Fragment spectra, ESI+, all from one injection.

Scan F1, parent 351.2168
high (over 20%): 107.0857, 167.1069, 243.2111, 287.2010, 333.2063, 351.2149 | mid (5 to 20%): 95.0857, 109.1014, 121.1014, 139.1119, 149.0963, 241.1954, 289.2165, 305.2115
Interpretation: Composition C20H31O5+; not identified further. Eluted at 527 s.
Peaks:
  95.0857 = C7H11+
  107.0857 = C8H11+
  109.1014 = C8H13+
  139.1119 = C9H15O+
  149.0963 = C10H13O+
  167.1069 = C10H15O2+ (C10H16O3 lost)
  241.1954 = C18H25+ (C2H6O5 lost)
  243.2111 = C18H27+ (C2H4O5 lost)
  287.2010 = C19H27O2+ (CH2O2 + H2O lost)
  289.2165 = C19H29O2+ (CH2O3 lost)
  305.2115 = C19H29O3+ (CH2O2 lost)
  333.2063 = C20H29O4+ (H2O lost)
  351.2149 = precursor

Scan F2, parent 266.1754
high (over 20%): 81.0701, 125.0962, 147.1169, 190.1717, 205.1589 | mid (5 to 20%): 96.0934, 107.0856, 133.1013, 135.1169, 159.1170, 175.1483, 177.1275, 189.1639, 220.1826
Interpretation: Composition C15H24NO3+; not identified further. Eluted at 538 s.
Peaks:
  81.0701 = C6H9+ (C9H15NO3 lost)
  107.0856 = C8H11+ (C7H13NO3 lost)
  125.0962 = C8H13O+ (C7H11NO2 lost)
  135.1169 = C10H15+ (C5H9NO3 lost)
  147.1169 = C11H15+ (C4H9NO3 lost)
  159.1170 = C12H15+ (C3H9NO3 lost)
  175.1483 = C13H19+ (C2H5NO3 lost)
  177.1275 = C12H17O+ (C3H7NO2 lost)
  189.1639 = C14H21+ (CH3NO3 lost)
  190.1717 = C14H22+•
  205.1589 = C14H21O+ (CH3NO2 lost)

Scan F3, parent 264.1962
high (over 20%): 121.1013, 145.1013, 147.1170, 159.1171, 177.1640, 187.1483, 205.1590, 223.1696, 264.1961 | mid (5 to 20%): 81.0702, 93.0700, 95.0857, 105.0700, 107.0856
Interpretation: Composition C16H26NO2+; not identified further. Eluted at 524 s.
Peaks:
  81.0702 = C6H9+ (C10H17NO2 lost)
  93.0700 = C7H9+ (C9H17NO2 lost)
  95.0857 = C7H11+ (C9H15NO2 lost)
  105.0700 = C8H9+ (C8H17NO2 lost)
  107.0856 = C8H11+ (C8H15NO2 lost)
  145.1013 = C11H13+ (C5H13NO2 lost)
  147.1170 = C11H15+ (C5H11NO2 lost)
  159.1171 = C12H15+ (C4H11NO2 lost)
  177.1640 = C13H21+ (C3H5NO2 lost)
  187.1483 = C14H19+ (C2H7NO2 lost)
  205.1590 = C14H21O+ (C2H5NO lost)
  223.1696 = C14H23O2+ (C2H3N lost)
  264.1961 = precursor

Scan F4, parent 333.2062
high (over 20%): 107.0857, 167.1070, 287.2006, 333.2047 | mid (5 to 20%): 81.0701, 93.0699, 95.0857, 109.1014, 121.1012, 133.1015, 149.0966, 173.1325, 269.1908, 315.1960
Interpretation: Composition C20H29O4+; not identified further. Co-elutes with F1, which gives this ion as a fragment: possibly formed in the source. Eluted at 528 s.
Peaks:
  81.0701 = C6H9+
  93.0699 = C7H9+
  95.0857 = C7H11+
  107.0857 = C8H11+
  109.1014 = C8H13+
  149.0966 = C10H13O+ (C10H16O3 lost)
  167.1070 = C10H15O2+ (C10H14O2 lost)
  173.1325 = C13H17+ (C7H12O4 lost)
  269.1908 = C19H25O+ (CH2O2 + H2O lost)
  287.2006 = C19H27O2+ (CH2O2 lost)
  315.1960 = C20H27O3+ (H2O lost)
  333.2047 = precursor

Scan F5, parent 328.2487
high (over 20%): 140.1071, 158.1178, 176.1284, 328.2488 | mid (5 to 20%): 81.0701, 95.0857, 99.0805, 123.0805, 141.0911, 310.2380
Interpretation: [M+H]+ of C18H33NO4; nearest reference CC(C)CC1NC(=O)CCCCCCCC(C)OC(=O)CC1O, or a close isomer. Eluted at 534 s.
Peaks:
  140.1071 = C8H14NO+ (C10H20O3 lost)
  158.1178 = C8H16NO2+ (C10H18O2 lost)
  176.1284 = C8H18NO3+ (C10H16O lost)
  310.2380 = C18H32NO3+ (H2O lost)
  328.2488 = precursor

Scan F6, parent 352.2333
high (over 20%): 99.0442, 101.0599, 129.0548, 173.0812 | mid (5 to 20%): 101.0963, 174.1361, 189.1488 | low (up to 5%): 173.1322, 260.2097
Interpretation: Likely formula C16H30O7 ([M+NH4]+, ion C16H34NO7+). Eluted at 522 s.
Peaks:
  99.0442 = C5H7O2+
  101.0599 = C5H9O2+
  101.0963 = C6H13O+
  129.0548 = C6H9O3+
  173.0812 = C8H13O4+ (C8H21NO3 lost)
  173.1322 = C13H17+ (C3H17NO7 lost)
  189.1488 = C10H21O3+ (C6H13NO4 lost)
Chance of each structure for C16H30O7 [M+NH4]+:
  CCCCOCCOCCOCCOC(=O)CCCC(=O)OC (in silico): 0.18
  not listed: 0.82

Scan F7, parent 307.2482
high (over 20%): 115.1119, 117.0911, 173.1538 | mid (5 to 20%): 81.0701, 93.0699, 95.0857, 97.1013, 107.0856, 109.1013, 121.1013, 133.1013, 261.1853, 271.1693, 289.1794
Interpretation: Likely formula C16H34O5 ([M+H]+, ion C16H35O5+). Eluted at 539 s.
Peaks:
  81.0701 = C6H9+
  93.0699 = C7H9+
  95.0857 = C7H11+
  97.1013 = C7H13+
  107.0856 = C8H11+
  109.1013 = C8H13+ (C8H22O5 lost)
  115.1119 = C7H15O+ (C9H20O4 lost)
  117.0911 = C6H13O2+ (C10H22O3 lost)
  173.1538 = C10H21O2+ (C6H14O3 lost)

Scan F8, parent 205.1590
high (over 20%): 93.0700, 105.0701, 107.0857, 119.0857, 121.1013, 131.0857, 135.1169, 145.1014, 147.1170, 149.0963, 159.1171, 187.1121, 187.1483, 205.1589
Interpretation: Composition C14H21O+; not identified further. Possibly an in-source product of F3. Eluted at 523 s.
Peaks:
  93.0700 = C7H9+ (C7H12O lost)
  105.0701 = C8H9+ (C6H12O lost)
  107.0857 = C8H11+ (C6H10O lost)
  119.0857 = C9H11+ (C5H10O lost)
  131.0857 = C10H11+ (C4H10O lost)
  135.1169 = C10H15+ (C4H6O lost)
  145.1014 = C11H13+ (C3H8O lost)
  147.1170 = C11H15+ (C3H6O lost)
  149.0963 = C10H13O+ (C4H8 lost)
  159.1171 = C12H15+ (C2H6O lost)
  187.1483 = C14H19+ (H2O lost)
  205.1589 = precursor

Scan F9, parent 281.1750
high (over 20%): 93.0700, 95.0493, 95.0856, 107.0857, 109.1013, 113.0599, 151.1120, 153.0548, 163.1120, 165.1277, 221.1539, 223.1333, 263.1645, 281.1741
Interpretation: Likely formula C16H24O4 ([M+H]+, ion C16H25O4+). Eluted at 520 s.
Peaks:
  93.0700 = C7H9+ (C9H16O4 lost)
  95.0493 = C6H7O+ (C10H18O3 lost)
  95.0856 = C7H11+ (C9H14O4 lost)
  107.0857 = C8H11+ (C8H14O4 lost)
  109.1013 = C8H13+ (C8H12O4 lost)
  113.0599 = C6H9O2+ (C10H16O2 lost)
  151.1120 = C10H15O+ (C6H10O3 lost)
  153.0548 = C8H9O3+ (C8H16O lost)
  163.1120 = C11H15O+ (C5H10O3 lost)
  165.1277 = C11H17O+ (C5H8O3 lost)
  221.1539 = C14H21O2+ (C2H4O2 lost)
  223.1333 = C13H19O3+ (C3H6O lost)
  263.1645 = C16H23O3+ (H2O lost)
  281.1741 = precursor

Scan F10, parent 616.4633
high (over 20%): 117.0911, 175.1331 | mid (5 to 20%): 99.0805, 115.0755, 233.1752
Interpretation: PPG (10), CC(O)COC(C)COC(C)COC(C)COC(C)COC(C)COC(C)COC(C)COC(C)COC(C)CO or a close isomer (C30H62O11, [M+NH4]+). Eluted at 538 s.
Peaks:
  99.0805 = C6H11O+
  115.0755 = C6H11O2+
  117.0911 = C6H13O2+
  175.1331 = C9H19O3+
  233.1752 = C12H25O4+
Chance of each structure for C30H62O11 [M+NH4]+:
  PPG (10), CC(O)COC(C)COC(C)COC(C)COC(C)COC(C)COC(C)COC(C)COC(C)COC(C)CO: 0.47
  CC(O)COC(C)COC(C)COC(C)COC(C)COCC(C)OCC(C)OCC(C)OCC(C)OCC(C)O: 0.10
  not listed: 0.43

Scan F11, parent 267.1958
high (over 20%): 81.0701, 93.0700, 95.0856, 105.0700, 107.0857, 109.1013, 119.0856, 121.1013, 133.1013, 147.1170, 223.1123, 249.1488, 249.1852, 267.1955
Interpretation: Likely formula C16H26O3 ([M+H]+, ion C16H27O3+). Eluted at 520 s.
Peaks:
  81.0701 = C6H9+ (C10H18O3 lost)
  93.0700 = C7H9+ (C9H18O3 lost)
  95.0856 = C7H11+ (C9H16O3 lost)
  105.0700 = C8H9+ (C8H18O3 lost)
  107.0857 = C8H11+ (C8H16O3 lost)
  109.1013 = C8H13+ (C8H14O3 lost)
  119.0856 = C9H11+ (C7H16O3 lost)
  147.1170 = C11H15+ (C5H12O3 lost)
  249.1852 = C16H25O2+ (H2O lost)
  267.1955 = precursor
Chance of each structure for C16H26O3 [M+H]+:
  9-(5-propylfuran-2-yl)nonanoic acid, CCCc1ccc(CCCCCCCCC(=O)O)o1: 0.24
  5-Butyl-2-furanoctanoic acid, CCCCc1ccc(CCCCCCCC(=O)O)o1: 0.13
  not listed: 0.63

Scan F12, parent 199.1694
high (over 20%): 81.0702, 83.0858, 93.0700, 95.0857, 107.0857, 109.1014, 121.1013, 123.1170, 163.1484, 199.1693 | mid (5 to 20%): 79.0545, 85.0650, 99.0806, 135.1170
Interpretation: Likely formula C12H22O2 ([M+H]+, ion C12H23O2+). Eluted at 521 s.
Peaks:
  79.0545 = C6H7+ (C6H16O2 lost)
  81.0702 = C6H9+ (C6H14O2 lost)
  83.0858 = C6H11+ (C6H12O2 lost)
  85.0650 = C5H9O+ (C7H14O lost)
  93.0700 = C7H9+ (C5H14O2 lost)
  95.0857 = C7H11+ (C5H12O2 lost)
  99.0806 = C6H11O+ (C6H12O lost)
  107.0857 = C8H11+ (C4H12O2 lost)
  109.1014 = C8H13+ (C4H10O2 lost)
  123.1170 = C9H15+ (C3H8O2 lost)
  135.1170 = C10H15+ (C2H8O2 lost)
  163.1484 = C12H19+ (2 H2O lost)
  199.1693 = precursor

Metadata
Source given for the study: environmental samples
Instrument: Q Exactive
Study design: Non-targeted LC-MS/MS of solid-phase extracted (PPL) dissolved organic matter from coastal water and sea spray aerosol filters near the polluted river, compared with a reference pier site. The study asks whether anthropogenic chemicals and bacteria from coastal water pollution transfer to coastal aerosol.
Material: aerosol filter extract
Study: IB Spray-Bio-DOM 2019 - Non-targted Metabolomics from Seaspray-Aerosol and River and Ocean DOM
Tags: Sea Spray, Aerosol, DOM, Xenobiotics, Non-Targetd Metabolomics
